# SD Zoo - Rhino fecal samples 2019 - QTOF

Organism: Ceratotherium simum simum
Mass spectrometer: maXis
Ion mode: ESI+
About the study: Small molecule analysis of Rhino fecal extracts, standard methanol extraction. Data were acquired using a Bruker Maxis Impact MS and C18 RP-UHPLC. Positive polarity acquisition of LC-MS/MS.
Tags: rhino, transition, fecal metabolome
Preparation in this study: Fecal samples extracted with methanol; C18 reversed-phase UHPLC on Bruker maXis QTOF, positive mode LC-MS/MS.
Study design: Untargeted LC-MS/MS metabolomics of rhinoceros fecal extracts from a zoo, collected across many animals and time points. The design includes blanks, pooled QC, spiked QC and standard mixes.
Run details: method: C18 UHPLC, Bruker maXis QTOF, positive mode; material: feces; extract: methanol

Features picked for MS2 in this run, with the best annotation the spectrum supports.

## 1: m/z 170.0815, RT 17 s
> 96.045=11 <C5H6NO+ (C3H6O2 lost)>
> 106.065=5 <C7H8N+ (CH2O2 + H2O lost)>
> 108.044=14 <C6H6NO+ (C2H6O2 lost)>
> 122.060=11 <C7H8NO+ (CH4O2 lost)>
> 123.067=4
> 123.096=4
> 124.076=13 <C7H10NO+ (CH2O2 lost)>
> 125.069=6
> 134.059=100 <C8H8NO+ (2 H2O lost)>
> 135.062=10
> 136.933=4
> 138.965=7
> 148.959=4
> 150.055=6
> 152.071=18 <C8H10NO2+ (H2O lost)>
> 156.975=4
> 158.968=4
> 168.062=4
-> Ion C8H12NO3+, likely [M+H]+ of C8H11NO3; structure open. (p = 0.98).
Ranked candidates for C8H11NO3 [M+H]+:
  pyridoxine, Cc1ncc(CO)c(CO)c1O, p=18%
  not listed, p=82%

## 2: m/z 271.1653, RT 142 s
> 81.036=3
> 83.050=5
> 84.081=4 <C5H10N+>
> 94.065=12 <C6H8N+>
> 98.097=11 <C6H12N+>
> 101.059=6 <C5H9O2+>
> 108.081=6 <C7H10N+>
> 109.064=4 <C7H9O+>
> 118.065=3 <C8H8N+>
> 126.090=8
> 134.096=3 <C9H12N+>
> 136.075=27 <C8H10NO+>
> 144.102=6 <C7H14NO2+>
> 152.070=5 <C8H10NO2+>
> 154.086=14 <C8H12NO2+>
> 171.114=7
> 253.156=4
> 271.165=100 <C13H23N2O4+ (precursor)>
-> Ion C13H23N2O4+, likely [M+H]+ of C13H22N2O4; structure open. (p = 0.76).
Ranked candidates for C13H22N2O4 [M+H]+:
  O=C(O)CCCCN=CCC=NCCCCC(=O)O (in silico), p=10%
  not listed, p=90%

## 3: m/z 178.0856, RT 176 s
> 91.056=7
> 106.065=4
> 115.054=6 <C9H7+ (CH5NO2 lost)>
> 117.057=33 <C8H7N+•>
> 122.008=3
> 130.065=4
> 132.080=100 <C9H10N+ (CH2O2 lost)>
> 133.082=13
-> Ion C10H12NO2+, likely [M+H]+ of C10H11NO2; structure open. (p = 1.00).
Ranked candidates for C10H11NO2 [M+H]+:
  1,2,3,4-tetrahydroquinoline-2-carboxylic acid, O=C(O)C1CCc2ccccc2N1, p=44%
  1,2,3,4-tetrahydroquinolin-2-yl formate, O=COC1CCc2ccccc2N1, p=4%
  not listed, p=52%

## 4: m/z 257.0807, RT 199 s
> 91.055=8
> 93.069=6
> 105.069=5 <C8H9+>
> 129.068=8
> 137.093=7
> 153.067=12
> 154.079=8
> 155.086=28 <C12H11+>
> 156.085=17
> 159.031=5
> 165.069=30 <C13H9+ (C2H4O4 lost)>
> 168.058=22
> 181.065=5 <C13H9O+ (C2H4O3 lost)>
> 182.075=7
> 183.080=57 <C13H11O+ (C2H2O3 lost)>
> 193.068=13
> 211.075=100 <C14H11O2+ (CH2O2 lost)>
> 212.078=17
-> Ion formula C15H13O4+; adduct and structure open. This ion alone may not settle the call. (p = 0.97)

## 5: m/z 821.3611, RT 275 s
> 166.084=9
> 341.151=38 <C22H19N3O+•>
> 342.155=12
> 373.177=27 <C20H25N2O5+>
> 374.183=7
> 383.159=15 <C21H23N2O5+>
> 384.164=10 <C18H26NO8+>
> 385.175=21 <C21H25N2O5+>
> 386.179=8
> 446.206=13 <C26H28N3O4+>
> 462.203=12 <C26H28N3O5+>
> 474.205=14 <C32H28NO3+>
> 494.230=100
> 495.232=34
> 506.229=95
> 507.233=20
> 659.307=23 <C36H43N4O8+>
> 660.314=17
-> Ion C42H53N4O13+, likely [M+H]+ of C42H52N4O13; structure open. Likely class: Tetrapyrroles and derivatives. (p = 0.94).
Ranked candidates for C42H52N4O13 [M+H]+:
  C=CC1=C(C)C(CC2=NC(=C3c4[nH]c(Cc5[nH]c(C=O)c(C)c5CCOC5OC(CO)C(O)C(O)C5O)c(C)c4C(=O)C3C(=O)OC)C(CCC(=O)OC)C2C)NC1=O (in silico), p=11%
  not listed, p=89%

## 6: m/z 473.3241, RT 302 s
> 107.085=10 <C8H11+>
> 119.085=9 <C9H11+>
> 121.101=13 <C9H13+>
> 145.100=9 <C11H13+>
> 147.118=15
> 149.133=9
> 159.116=15 <C12H15+>
> 161.132=11 <C12H17+>
> 171.116=9 <C13H15+>
> 173.132=27 <C13H17+>
> 175.148=16 <C13H19+>
> 177.164=100 <C13H21+>
> 178.167=11
> 185.131=10 <C14H17+>
> 189.164=18 <C14H21+>
> 199.148=8 <C15H19+>
> 201.162=8
> 473.325=8 <C29H45O5+ (precursor)>
-> Ion formula C29H45O5+; adduct and structure open. (p = 0.95)

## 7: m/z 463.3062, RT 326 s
> 99.045=6
> 119.086=7 <C9H11+>
> 121.101=8 <C9H13+>
> 125.059=5 <C7H9O2+>
> 145.098=5
> 147.116=8 <C11H15+>
> 159.117=8 <C12H15+>
> 161.133=5 <C12H17+>
> 173.132=11 <C13H17+>
> 253.196=76 <C19H25+>
> 254.197=16
> 271.205=100 <C19H27O+>
> 272.210=34
> 289.220=6
> 445.288=5
> 461.249=5
> 461.339=5
> 463.304=14 <C27H43O6+ (precursor)>
-> Ion C27H43O6+, likely [M+H]+ of C27H42O6; structure open. (p = 0.93)

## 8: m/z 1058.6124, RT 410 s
> 120.081=7 <C8H10N+>
> 342.182=12
> 392.196=8
> 461.256=7
> 489.251=19
> 490.252=9
> 560.329=13
> 588.321=35
> 589.322=15
> 701.403=34
> 702.410=10
> 717.432=8
> 832.442=30
> 833.443=13
> 945.524=50 <C50H73N8O8S+>
> 946.533=30
> 947.531=16
> 1058.608=100 <C56H84N9O9S+ (precursor)>
-> Ion C56H84N9O9S+, likely [M+H]+ of C56H83N9O9S; structure open. Likely class: Carboxylic acids and derivatives. (p = 0.90).
Ranked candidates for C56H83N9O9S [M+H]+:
  Cyclolinopeptide B, CCC(C)C1NC(=O)C(C(C)C)NC(=O)C(Cc2ccccc2)NC(=O)C(Cc2ccccc2)NC(=O)C2CCCN2C(=O)C2CCCN2C(=O)C(C(C)CC)NC(=O)C(CC(C)C)NC(=O)C(CCSC)NC1=O, p=47%
  CCC(C)C1NC(=O)C(CCSC)NC(=O)C(C(C)CC)NC(=O)C(C(C)C)NC(=O)C(Cc2ccccc2)NC(=O)C(Cc2ccccc2)NC(=O)C2CCCN2C(=O)C2CCCN2C(=O)C(C(C)CC)NC1=O, p=13%
  not listed, p=40%

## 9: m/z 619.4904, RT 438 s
> 269.936=3
> 321.240=100 <C18H34NaO3+>
> 322.243=23
> 331.957=4
> 393.973=6
> 413.975=4
> 415.967=3
> 455.985=8
> 457.981=3
> 475.992=5
> 477.989=16
> 540.007=37
> 558.018=7
-> Ion formula C36H68NaO6+; adduct and structure open. (p = 0.90)

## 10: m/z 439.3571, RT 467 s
> 95.086=14 <C7H11+>
> 121.100=16 <C9H13+>
> 133.100=15 <C10H13+>
> 135.117=24 <C10H15+>
> 137.132=15 <C10H17+>
> 147.115=20
> 149.132=17 <C11H17+>
> 153.092=12 <C9H13O2+>
> 161.131=14 <C12H17+>
> 189.163=64 <C14H21+>
> 191.179=49 <C14H23+>
> 201.163=23 <C15H21+>
> 203.180=100 <C15H23+>
> 204.182=24
> 205.193=14
> 215.179=12 <C16H23+>
> 235.129=13
> 237.111=13
-> Ion formula C30H47O2+; adduct and structure open. Likely class: Prenol lipids. (p = 1.00)
